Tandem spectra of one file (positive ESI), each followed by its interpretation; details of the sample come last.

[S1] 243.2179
strong (>30%): 114.103 [C5H12N3+] 184.169 [C11H22NO+ loss of CH5N3] 226.191 [C12H24N3O+ loss of NH3] 243.218 [precursor]
medium (5-30%): 66.043 72.081 [C4H10N+] 95.086 [C7H11+] 115.087 [C5H11N2O+] 183.186 [C11H23N2+ loss of CH4N2O]
weak (<5%): 56.965 86.059 90.948 97.065 [C6H9O+] 105.070 [C8H9+] 113.096 142.123 [C8H16NO+] 164.985 194.943 201.196 [C11H25N2O+ loss of CH2N2]
What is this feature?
C12H27N4O+; most likely C12H26N4O as [M+H]+. No structure assigned. Estimated probability 0.98. Observed at 267 s.

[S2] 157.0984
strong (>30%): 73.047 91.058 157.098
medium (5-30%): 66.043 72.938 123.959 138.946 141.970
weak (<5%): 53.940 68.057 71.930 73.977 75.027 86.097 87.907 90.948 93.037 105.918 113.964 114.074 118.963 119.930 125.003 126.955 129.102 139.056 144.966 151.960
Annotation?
No annotation. Observed at 262 s.

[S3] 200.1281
strong (>30%): 69.070 [C5H9+] 104.071 [C4H10NO2+ loss of C6H8O]
medium (5-30%): 97.065 [C6H9O+] 140.107 [C8H14NO+ loss of C2H4O2] 194.944 200.128 [precursor]
weak (<5%): 55.019 74.097 84.960 101.080 102.055 105.070 140.070 156.011 168.102 174.022 176.934
What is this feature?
Ion formula C10H18NO3+; adduct and structure open. Estimated probability 1.00. Observed at 270 s.

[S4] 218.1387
strong (>30%): 69.070 [C5H9+] 90.055 [C3H8NO2+] 104.071 [C4H10NO2+] 130.086 [C6H12NO2+ loss of C4H8O2]
medium (5-30%): 87.044 [C4H7O2+] 88.040 [C3H6NO2+] 97.065 [C6H9O+] 102.055 [C4H8NO2+] 158.081 [C7H12NO3+ loss of C3H8O] 176.092 [C7H14NO4+ loss of C3H6] 194.942
weak (<5%): 69.034 73.065 112.076 116.034 132.102 [C6H14NO2+ loss of C4H6O2] 140.071 140.107 158.118 [C8H16NO2+ loss of C2H4O2] 166.946 168.102 184.957 200.127 212.950 218.138 [precursor]
What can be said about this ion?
Ion formula C10H20NO4+; adduct and structure open. Estimated probability 1.00. Observed at 262 s.

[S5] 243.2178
strong (>30%): 114.103 [C5H12N3+] 184.170 [C11H22NO+ loss of CH5N3] 226.191 [C12H24N3O+ loss of NH3] 243.218 [precursor]
medium (5-30%): 66.043 72.081 [C4H10N+] 84.045 [C4H6NO+] 84.960 86.097 [C5H12N+] 95.086 [C7H11+] 97.065 [C6H9O+] 115.087 [C5H11N2O+] 116.071 183.185 [C11H23N2+ loss of CH4N2O] 190.985 194.943 201.195
Annotation?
C12H27N4O+; most likely C12H26N4O as [M+H]+. No structure assigned. Estimated probability 0.96. Observed at 261 s.

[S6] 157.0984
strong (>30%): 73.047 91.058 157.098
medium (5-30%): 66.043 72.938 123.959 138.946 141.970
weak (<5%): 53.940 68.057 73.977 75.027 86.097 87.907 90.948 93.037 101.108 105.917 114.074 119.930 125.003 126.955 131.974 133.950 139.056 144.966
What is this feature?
Not annotated. Observed at 268 s.

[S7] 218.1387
strong (>30%): 69.070 [C5H9+] 90.055 [C3H8NO2+] 104.071 [C4H10NO2+]
medium (5-30%): 73.065 [C4H9O+] 87.045 [C4H7O2+] 88.040 [C3H6NO2+] 97.065 [C6H9O+] 102.055 [C4H8NO2+] 130.086 [C6H12NO2+ loss of C4H8O2] 140.107 [C8H14NO+ loss of C2H6O3] 158.081 [C7H12NO3+ loss of C3H8O] 158.117 [C8H16NO2+ loss of C2H4O2] 176.092 [C7H14NO4+ loss of C3H6]
weak (<5%): 55.055 69.034 112.076 116.034 132.102 166.946 168.102 186.112 194.942 200.128 [C10H18NO3+ loss of H2O] 212.951 218.138 [precursor]
Identity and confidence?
Ion formula C10H20NO4+; adduct and structure open. Estimated probability 1.00. Observed at 273 s.

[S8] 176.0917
strong (>30%): 90.055 [C3H8NO2+ loss of C4H6O2]
medium (5-30%): 87.045 [C4H7O2+ loss of C3H7NO2] 88.040 [C3H6NO2+ loss of C4H8O2] 130.086 [C6H12NO2+ loss of CH2O2]
weak (<5%): 69.034 112.076 158.081 170.997 171.027 176.092 [precursor]
Which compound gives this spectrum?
Ion formula C7H14NO4+; adduct and structure open. May be an in-source fragment. Estimated probability 1.00. Observed at 263 s.

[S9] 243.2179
strong (>30%): 114.103 [C5H12N3+] 184.170 [C11H22NO+ loss of CH5N3] 226.191 [C12H24N3O+ loss of NH3] 243.218 [precursor]
medium (5-30%): 72.081 [C4H10N+] 95.086 [C7H11+] 115.087 [C5H11N2O+] 183.185 [C11H23N2+ loss of CH4N2O]
weak (<5%): 66.043 70.957 73.040 97.065 97.076 105.070 [C8H9+] 113.096 [C7H13O+] 130.122 142.123 [C8H16NO+] 146.090 194.943 201.196 [C11H25N2O+ loss of CH2N2] 217.748 224.043
Which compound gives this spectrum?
C12H27N4O+; most likely C12H26N4O as [M+H]+. No structure assigned. Estimated probability 0.99. Observed at 272 s.

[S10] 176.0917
strong (>30%): 90.055 [C3H8NO2+ loss of C4H6O2]
medium (5-30%): 69.034 [C4H5O+] 87.045 [C4H7O2+ loss of C3H7NO2] 88.040 [C3H6NO2+ loss of C4H8O2] 130.086 [C6H12NO2+ loss of CH2O2] 158.081 [C7H12NO3+ loss of H2O]
weak (<5%): 56.965 112.076 120.082 128.071 140.070 148.097 170.997 171.027 176.091 [precursor]
Annotation?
Ion formula C7H14NO4+; adduct and structure open. Estimated probability 1.00. Observed at 269 s.

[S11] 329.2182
strong (>30%): 156.077 [C6H10N3O2+] 329.218 [precursor]
medium (5-30%): 84.056 [C3H6N3+] 128.082 [C5H10N3O+] 173.103 [C6H13N4O2+]
weak (<5%): 56.935 62.034 98.984 200.037
Best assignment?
Ion formula C15H29N4O4+; adduct and structure open. Estimated probability 0.94. Observed at 261 s.

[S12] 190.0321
strong (>30%): 54.035 [C3H4N+] 137.006 [C7H5OS+ loss of C3H3N] 162.037 [C9H8NS+ loss of CO] 190.032 [precursor]
medium (5-30%): 109.011 [C6H5S+ loss of C4H3NO] 135.026 [C8H7S+ loss of C2HNO] 135.997 [C7H4OS+•] 151.042 163.021 [C9H7OS+ loss of HCN] 166.946 166.981 167.041 167.054 169.036 169.052 172.021 [C10H6NS+ loss of H2O] 184.957
weak (<5%): 130.065 [C9H8N+ loss of COS] 144.080
Identity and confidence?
Ion formula C10H8NOS+; adduct and structure open. Estimated probability 1.00. Observed at 259 s.
Possible structures (probability): 0.30 2-(2-cyanoethylsulfanyl)benzoic acid, N#CCCSc1ccccc1C(=O)O as [M+H-H2O]+ | 0.04 4-oxo-2,3-dihydrothiochromene-3-carbonitrile, N#CC1CSc2ccccc2C1=O as [M+H]+ | 0.66 none of these

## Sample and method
Organism or sample type: Rivularia sp.
Instrument: Q Exactive HF
Material: cyanobacterial biofilm crude extract
Project: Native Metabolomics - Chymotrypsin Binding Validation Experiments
